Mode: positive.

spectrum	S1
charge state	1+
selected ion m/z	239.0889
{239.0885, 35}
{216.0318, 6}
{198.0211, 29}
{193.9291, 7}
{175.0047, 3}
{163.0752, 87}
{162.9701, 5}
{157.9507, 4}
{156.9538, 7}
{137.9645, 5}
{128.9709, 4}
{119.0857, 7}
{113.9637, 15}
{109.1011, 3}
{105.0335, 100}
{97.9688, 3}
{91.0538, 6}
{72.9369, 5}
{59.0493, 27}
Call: The ion is C10H16NaO5+. Another ion of the same compound would help confirm this. Observed at 28 s.

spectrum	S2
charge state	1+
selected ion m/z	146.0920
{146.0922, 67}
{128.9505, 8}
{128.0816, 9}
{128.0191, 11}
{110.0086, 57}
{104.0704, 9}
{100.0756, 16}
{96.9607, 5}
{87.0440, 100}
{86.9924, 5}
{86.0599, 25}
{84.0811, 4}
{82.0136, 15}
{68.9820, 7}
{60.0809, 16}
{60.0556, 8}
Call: Peaks explained: 128.0816 C5H10N3O+, 104.0704 C4H10NO2+, 87.0440 C4H7O2+, 86.0599 C4H8NO+, 60.0809 C3H10N+. Ion C5H12N3O2+, likely [M+H]+ of C5H11N3O2; structure open. Observed at 66 s.
Ranked candidates for C5H11N3O2 [M+H]+: 4-guanidinobutanoic acid, NC(N)=NCCCC(=O)O 47%; 4-(hydrazinylmethylideneamino)butanoic acid, NN=CNCCCC(=O)O 14%; not listed 39%

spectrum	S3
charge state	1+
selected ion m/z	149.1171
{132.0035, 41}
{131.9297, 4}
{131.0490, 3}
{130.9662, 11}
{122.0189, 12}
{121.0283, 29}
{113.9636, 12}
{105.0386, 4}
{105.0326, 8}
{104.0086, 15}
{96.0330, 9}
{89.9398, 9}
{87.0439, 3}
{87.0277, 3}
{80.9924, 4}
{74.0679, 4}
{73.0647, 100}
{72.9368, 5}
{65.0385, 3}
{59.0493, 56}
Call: Fragment formulas: 73.0647 C4H9O+, 59.0493 C3H7O+. Ion C7H17O3+, likely [M+H]+ of C7H16O3; structure open. Likely class: Organooxygen compounds. Observed at 7 s.

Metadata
Organisms in the study include: Bacteria, Fungi
Acquired on: Q Exactive Plus
Study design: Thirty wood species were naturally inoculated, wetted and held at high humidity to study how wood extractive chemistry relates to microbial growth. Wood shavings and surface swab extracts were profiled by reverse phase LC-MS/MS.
Extract: 50% methanol soak
Material: wood shavings extract
Method: reverse phase LC-MS/MS, Q Exactive Plus
Project: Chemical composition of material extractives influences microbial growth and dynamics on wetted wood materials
